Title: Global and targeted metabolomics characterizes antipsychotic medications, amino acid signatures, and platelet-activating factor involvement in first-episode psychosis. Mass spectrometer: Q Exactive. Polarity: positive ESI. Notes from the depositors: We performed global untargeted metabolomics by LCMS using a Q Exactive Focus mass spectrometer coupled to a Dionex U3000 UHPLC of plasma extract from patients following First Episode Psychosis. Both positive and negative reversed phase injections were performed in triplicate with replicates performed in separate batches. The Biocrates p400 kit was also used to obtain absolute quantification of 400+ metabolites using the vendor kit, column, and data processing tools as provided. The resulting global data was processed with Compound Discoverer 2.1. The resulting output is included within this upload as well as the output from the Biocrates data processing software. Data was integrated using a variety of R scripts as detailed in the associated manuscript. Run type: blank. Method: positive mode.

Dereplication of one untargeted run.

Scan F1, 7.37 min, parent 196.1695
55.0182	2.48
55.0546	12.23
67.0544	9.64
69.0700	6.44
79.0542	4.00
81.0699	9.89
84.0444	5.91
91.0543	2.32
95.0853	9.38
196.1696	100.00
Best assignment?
Assigned ions: 81.0699 C6H9+, 67.0544 C5H7+, 55.0546 C4H7+. C12H22NO+; most likely C12H21NO as [M+H]+. No structure assigned.
Candidates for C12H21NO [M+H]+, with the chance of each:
  5-[(E)-oct-1-enyl]pyrrolidin-2-one, CCCCCCC=CC1CCC(=O)N1: 0.17
  none of these: 0.83

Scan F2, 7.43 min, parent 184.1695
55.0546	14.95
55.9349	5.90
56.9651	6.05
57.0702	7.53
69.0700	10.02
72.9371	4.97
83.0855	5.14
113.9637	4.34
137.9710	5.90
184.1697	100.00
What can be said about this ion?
Assigned ions: 69.0700 C5H9+, 55.0546 C4H7+. Ion formula C11H22NO+; adduct and structure open.

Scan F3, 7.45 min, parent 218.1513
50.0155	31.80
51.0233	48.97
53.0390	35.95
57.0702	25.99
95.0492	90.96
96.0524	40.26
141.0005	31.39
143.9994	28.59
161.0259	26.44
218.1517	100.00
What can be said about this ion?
Ion formula C12H21NNaO+; adduct and structure open. Another ion of the same compound would help confirm this.

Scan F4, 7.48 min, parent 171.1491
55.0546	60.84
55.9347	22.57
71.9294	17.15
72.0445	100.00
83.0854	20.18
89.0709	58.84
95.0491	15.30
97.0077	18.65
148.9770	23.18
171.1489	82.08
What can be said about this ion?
Peaks explained: 89.0709 C3H9N2O+, 83.0854 C6H11+, 72.0445 C3H6NO+, 55.0546 C4H7+. C9H19N2O+; most likely C9H18N2O as [M+H]+. No structure assigned.
Candidates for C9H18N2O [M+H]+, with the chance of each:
  3-Cyclohexyl-1,1-dimethylurea, CN(C)C(=O)NC1CCCCC1: 0.31
  N,N,4,4,6-pentamethyl-5,6-dihydro-1,3-oxazin-2-amine, CC1CC(C)(C)N=C(N(C)C)O1: 0.03
  none of these: 0.66

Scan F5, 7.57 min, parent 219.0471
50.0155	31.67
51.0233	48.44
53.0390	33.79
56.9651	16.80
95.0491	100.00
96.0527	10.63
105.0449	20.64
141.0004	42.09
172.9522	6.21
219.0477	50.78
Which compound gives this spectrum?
Main product ions: 95.0491 C6H7O+, 51.0233 C4H3+. C12H10O2S, seen as [M+H]+; assigned to Diphenylsulfone, O=S(=O)(c1ccccc1)c1ccccc1. Class: Benzene and substituted derivatives.
Candidates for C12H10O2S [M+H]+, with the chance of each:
  Diphenylsulfone, O=S(=O)(c1ccccc1)c1ccccc1: 0.93
  none of these: 0.07

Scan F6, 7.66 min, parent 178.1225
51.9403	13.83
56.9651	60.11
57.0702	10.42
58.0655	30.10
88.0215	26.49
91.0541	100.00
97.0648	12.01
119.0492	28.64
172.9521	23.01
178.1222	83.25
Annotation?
Fragments: 119.0492 C8H7O+, 91.0541 C7H7+, 58.0655 C3H8N+. Ion formula C11H16NO+; adduct and structure open.
Candidates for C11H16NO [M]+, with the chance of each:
  trimethyl(phenacyl)azanium, C[N+](C)(C)CC(=O)c1ccccc1: 0.30
  none of these: 0.70

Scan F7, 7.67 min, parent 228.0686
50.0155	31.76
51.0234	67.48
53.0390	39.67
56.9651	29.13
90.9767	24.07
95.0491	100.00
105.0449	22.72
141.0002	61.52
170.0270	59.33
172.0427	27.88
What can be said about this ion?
Peaks explained: 172.0427 C7H10NO2S+, 170.0270 C7H8NO2S+, 141.0002 C6H5O2S+, 95.0491 C6H7O+, 53.0390 C4H5+, 51.0234 C4H3+. C10H14NO3S+; most likely C10H13NO3S as [M+H]+. No structure assigned.
Candidates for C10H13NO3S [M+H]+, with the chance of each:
  N-(3-oxobutyl)benzenesulfonamide, CC(=O)CCNS(=O)(=O)c1ccccc1: 0.36
  none of these: 0.64

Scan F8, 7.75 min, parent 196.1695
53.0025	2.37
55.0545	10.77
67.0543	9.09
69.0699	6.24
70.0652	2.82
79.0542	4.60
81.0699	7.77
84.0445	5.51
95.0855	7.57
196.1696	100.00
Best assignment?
Peaks explained: 81.0699 C6H9+, 67.0543 C5H7+, 55.0545 C4H7+. C12H22NO+; most likely C12H21NO as [M+H]+. No structure assigned.
Candidates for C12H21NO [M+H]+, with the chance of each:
  5-[(E)-oct-1-enyl]pyrrolidin-2-one, CCCCCCC=CC1CCC(=O)N1: 0.17
  none of these: 0.83

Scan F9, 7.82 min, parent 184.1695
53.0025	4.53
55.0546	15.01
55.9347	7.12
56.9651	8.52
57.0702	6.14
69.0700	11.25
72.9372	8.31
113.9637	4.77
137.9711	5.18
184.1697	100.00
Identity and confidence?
Main product ions: 69.0700 C5H9+, 57.0702 C4H9+, 55.0546 C4H7+, 53.0025 C3HO+. Ion formula C11H22NO+; adduct and structure open.

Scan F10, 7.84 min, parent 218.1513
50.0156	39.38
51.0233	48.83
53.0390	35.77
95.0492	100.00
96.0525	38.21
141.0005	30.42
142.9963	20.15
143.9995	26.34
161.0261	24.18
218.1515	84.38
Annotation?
Ion formula C12H21NNaO+; adduct and structure open. Another ion of the same compound would help confirm this.

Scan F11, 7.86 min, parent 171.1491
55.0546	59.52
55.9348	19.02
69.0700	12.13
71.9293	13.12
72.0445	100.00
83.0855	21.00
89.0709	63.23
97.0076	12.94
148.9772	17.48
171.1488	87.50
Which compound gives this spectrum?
Fragments: 89.0709 C3H9N2O+, 83.0855 C6H11+, 72.0445 C3H6NO+, 69.0700 C5H9+, 55.0546 C4H7+. C9H19N2O+; most likely C9H18N2O as [M+H]+. No structure assigned.
Candidates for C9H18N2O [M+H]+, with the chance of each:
  3-Cyclohexyl-1,1-dimethylurea, CN(C)C(=O)NC1CCCCC1: 0.38
  none of these: 0.62

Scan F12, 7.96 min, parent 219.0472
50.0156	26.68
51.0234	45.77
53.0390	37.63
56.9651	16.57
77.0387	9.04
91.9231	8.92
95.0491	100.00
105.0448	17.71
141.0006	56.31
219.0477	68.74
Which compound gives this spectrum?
Peaks explained: 141.0006 C6H5O2S+, 95.0491 C6H7O+. C12H10O2S, seen as [M+H]+; assigned to Diphenylsulfone, O=S(=O)(c1ccccc1)c1ccccc1.
Candidates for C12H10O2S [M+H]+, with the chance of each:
  Diphenylsulfone, O=S(=O)(c1ccccc1)c1ccccc1: 0.92
  none of these: 0.08

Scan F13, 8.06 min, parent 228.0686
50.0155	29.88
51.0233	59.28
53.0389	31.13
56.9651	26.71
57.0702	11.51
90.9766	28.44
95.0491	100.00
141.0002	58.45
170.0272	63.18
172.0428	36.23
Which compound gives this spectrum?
C10H14NO3S+; most likely C10H13NO3S as [M+H]+. No structure assigned.
Candidates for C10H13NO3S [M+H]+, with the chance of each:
  N-(3-oxobutyl)benzenesulfonamide, CC(=O)CCNS(=O)(=O)c1ccccc1: 0.36
  none of these: 0.64

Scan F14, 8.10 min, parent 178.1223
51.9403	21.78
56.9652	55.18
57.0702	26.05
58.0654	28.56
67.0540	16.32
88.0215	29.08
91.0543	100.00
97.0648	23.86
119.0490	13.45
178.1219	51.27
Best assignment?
Fragments: 91.0543 C7H7+, 58.0654 C3H8N+, 57.0702 C4H9+. Ion formula C11H16NO+; adduct and structure open.
Candidates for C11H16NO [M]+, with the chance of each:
  trimethyl(phenacyl)azanium, C[N+](C)(C)CC(=O)c1ccccc1: 0.30
  none of these: 0.70

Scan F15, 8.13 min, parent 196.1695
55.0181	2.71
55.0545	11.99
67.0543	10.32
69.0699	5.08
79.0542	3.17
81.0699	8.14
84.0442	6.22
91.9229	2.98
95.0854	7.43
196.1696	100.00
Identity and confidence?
C12H22NO+; most likely C12H21NO as [M+H]+. No structure assigned.
Candidates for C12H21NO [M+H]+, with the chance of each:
  5-[(E)-oct-1-enyl]pyrrolidin-2-one, CCCCCCC=CC1CCC(=O)N1: 0.16
  none of these: 0.84

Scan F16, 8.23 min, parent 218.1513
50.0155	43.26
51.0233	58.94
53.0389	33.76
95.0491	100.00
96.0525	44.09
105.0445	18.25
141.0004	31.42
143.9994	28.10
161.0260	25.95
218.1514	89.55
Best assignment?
Ion formula C12H21NNaO+; adduct and structure open. Another ion of the same compound would help confirm this.

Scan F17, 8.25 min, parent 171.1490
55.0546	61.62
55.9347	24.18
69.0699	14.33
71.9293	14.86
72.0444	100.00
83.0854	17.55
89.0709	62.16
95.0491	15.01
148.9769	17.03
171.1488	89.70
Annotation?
Fragment formulas: 89.0709 C3H9N2O+, 72.0444 C3H6NO+. C9H19N2O+; most likely C9H18N2O as [M+H]+. No structure assigned.
Candidates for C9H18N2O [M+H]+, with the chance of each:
  3-Cyclohexyl-1,1-dimethylurea, CN(C)C(=O)NC1CCCCC1: 0.31
  N,N,4,4,6-pentamethyl-5,6-dihydro-1,3-oxazin-2-amine, CC1CC(C)(C)N=C(N(C)C)O1: 0.03
  none of these: 0.66

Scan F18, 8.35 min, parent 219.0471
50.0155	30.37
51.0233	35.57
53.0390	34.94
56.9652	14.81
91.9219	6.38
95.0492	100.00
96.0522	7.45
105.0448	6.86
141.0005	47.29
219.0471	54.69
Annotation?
Peaks explained: 141.0005 C6H5O2S+, 95.0492 C6H7O+, 53.0390 C4H5+, 51.0233 C4H3+. C12H10O2S, seen as [M+H]+; assigned to Diphenylsulfone, O=S(=O)(c1ccccc1)c1ccccc1.
Candidates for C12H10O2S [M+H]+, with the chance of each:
  Diphenylsulfone, O=S(=O)(c1ccccc1)c1ccccc1: 0.92
  none of these: 0.08

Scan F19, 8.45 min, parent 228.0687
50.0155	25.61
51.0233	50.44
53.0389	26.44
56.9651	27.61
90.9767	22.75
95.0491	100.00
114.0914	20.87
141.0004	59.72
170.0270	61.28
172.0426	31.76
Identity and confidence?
C10H14NO3S+; most likely C10H13NO3S as [M+H]+. No structure assigned. Class: Benzene and substituted derivatives.
Candidates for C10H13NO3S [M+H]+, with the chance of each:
  N-(3-oxobutyl)benzenesulfonamide, CC(=O)CCNS(=O)(=O)c1ccccc1: 0.36
  none of these: 0.64

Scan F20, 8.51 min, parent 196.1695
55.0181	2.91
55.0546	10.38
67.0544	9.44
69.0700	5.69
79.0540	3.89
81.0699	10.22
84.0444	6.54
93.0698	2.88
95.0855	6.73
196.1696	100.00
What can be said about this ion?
Fragments: 81.0699 C6H9+, 67.0544 C5H7+, 55.0546 C4H7+. C12H22NO+; most likely C12H21NO as [M+H]+. No structure assigned.
Candidates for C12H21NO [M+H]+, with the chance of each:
  5-[(E)-oct-1-enyl]pyrrolidin-2-one, CCCCCCC=CC1CCC(=O)N1: 0.16
  none of these: 0.84

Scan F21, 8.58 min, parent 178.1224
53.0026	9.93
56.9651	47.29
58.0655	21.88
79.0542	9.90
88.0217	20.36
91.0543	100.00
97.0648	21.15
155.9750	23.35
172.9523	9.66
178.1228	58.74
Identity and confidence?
Peaks explained: 97.0648 C6H9O+, 91.0543 C7H7+, 58.0655 C3H8N+, 53.0026 C3HO+. Ion formula C11H16NO+; adduct and structure open.
Candidates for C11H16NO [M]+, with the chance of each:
  trimethyl(phenacyl)azanium, C[N+](C)(C)CC(=O)c1ccccc1: 0.30
  none of these: 0.70

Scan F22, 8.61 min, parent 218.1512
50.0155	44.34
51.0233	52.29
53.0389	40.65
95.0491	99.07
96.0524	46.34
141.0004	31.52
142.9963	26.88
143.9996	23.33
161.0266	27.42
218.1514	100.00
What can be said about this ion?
Ion formula C12H21NNaO+; adduct and structure open. Another ion of the same compound would help confirm this.

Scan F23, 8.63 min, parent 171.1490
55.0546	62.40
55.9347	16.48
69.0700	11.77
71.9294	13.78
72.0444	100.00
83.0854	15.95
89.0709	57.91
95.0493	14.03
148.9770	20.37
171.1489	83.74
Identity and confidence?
Main product ions: 89.0709 C3H9N2O+, 72.0444 C3H6NO+, 55.0546 C4H7+. C9H19N2O+; most likely C9H18N2O as [M+H]+. No structure assigned.
Candidates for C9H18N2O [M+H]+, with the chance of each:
  3-Cyclohexyl-1,1-dimethylurea, CN(C)C(=O)NC1CCCCC1: 0.31
  N,N,4,4,6-pentamethyl-5,6-dihydro-1,3-oxazin-2-amine, CC1CC(C)(C)N=C(N(C)C)O1: 0.03
  none of these: 0.66

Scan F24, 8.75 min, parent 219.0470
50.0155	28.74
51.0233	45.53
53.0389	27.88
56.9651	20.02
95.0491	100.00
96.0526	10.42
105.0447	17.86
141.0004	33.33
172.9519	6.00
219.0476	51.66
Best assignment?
Fragments: 95.0491 C6H7O+, 51.0233 C4H3+. C12H10O2S, seen as [M+H]+; assigned to Diphenylsulfone, O=S(=O)(c1ccccc1)c1ccccc1. Class: Benzene and substituted derivatives.
Candidates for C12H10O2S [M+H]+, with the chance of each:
  Diphenylsulfone, O=S(=O)(c1ccccc1)c1ccccc1: 0.93
  none of these: 0.07

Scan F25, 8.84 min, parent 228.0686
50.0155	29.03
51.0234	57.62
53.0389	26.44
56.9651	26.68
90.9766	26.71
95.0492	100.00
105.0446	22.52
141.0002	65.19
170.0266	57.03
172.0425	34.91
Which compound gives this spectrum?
Fragment formulas: 141.0002 C6H5O2S+, 95.0492 C6H7O+, 51.0234 C4H3+. C10H14NO3S+; most likely C10H13NO3S as [M+H]+. No structure assigned.
Candidates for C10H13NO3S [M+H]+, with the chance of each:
  N-(3-oxobutyl)benzenesulfonamide, CC(=O)CCNS(=O)(=O)c1ccccc1: 0.36
  none of these: 0.64

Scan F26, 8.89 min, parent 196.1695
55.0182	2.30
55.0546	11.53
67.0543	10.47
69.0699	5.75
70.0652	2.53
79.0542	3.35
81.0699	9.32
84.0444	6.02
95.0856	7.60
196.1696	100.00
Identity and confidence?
Fragments: 67.0543 C5H7+, 55.0546 C4H7+. Ion formula C12H22NO+; adduct and structure open.

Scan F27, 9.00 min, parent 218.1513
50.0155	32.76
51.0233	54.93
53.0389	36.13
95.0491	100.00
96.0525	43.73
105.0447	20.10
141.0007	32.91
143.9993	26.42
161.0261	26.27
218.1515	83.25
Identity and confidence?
Ion formula C12H21NNaO+; adduct and structure open. Another ion of the same compound would help confirm this.

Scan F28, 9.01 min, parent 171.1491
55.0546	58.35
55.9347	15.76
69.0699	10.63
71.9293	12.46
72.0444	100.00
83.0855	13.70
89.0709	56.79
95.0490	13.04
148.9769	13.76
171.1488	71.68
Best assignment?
Main product ions: 72.0444 C3H6NO+, 55.0546 C4H7+. C9H19N2O+; most likely C9H18N2O as [M+H]+. No structure assigned.
Candidates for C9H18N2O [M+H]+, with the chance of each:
  3-Cyclohexyl-1,1-dimethylurea, CN(C)C(=O)NC1CCCCC1: 0.31
  N,N,4,4,6-pentamethyl-5,6-dihydro-1,3-oxazin-2-amine, CC1CC(C)(C)N=C(N(C)C)O1: 0.03
  none of these: 0.66

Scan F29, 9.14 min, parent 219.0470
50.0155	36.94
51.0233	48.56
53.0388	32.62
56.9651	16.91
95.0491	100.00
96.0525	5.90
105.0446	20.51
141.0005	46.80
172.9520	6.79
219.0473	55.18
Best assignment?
Assigned ions: 95.0491 C6H7O+, 51.0233 C4H3+. C12H10O2S, seen as [M+H]+; assigned to Diphenylsulfone, O=S(=O)(c1ccccc1)c1ccccc1. Class: Benzene and substituted derivatives.
Candidates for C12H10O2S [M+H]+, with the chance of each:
  Diphenylsulfone, O=S(=O)(c1ccccc1)c1ccccc1: 0.92
  none of these: 0.08

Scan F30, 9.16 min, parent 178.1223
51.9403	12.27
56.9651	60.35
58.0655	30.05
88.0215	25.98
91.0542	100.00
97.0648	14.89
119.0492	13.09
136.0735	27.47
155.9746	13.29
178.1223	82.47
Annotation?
Main product ions: 91.0542 C7H7+, 58.0655 C3H8N+. C11H16NO+; most likely C11H15NO as [M+H]+. No structure assigned.
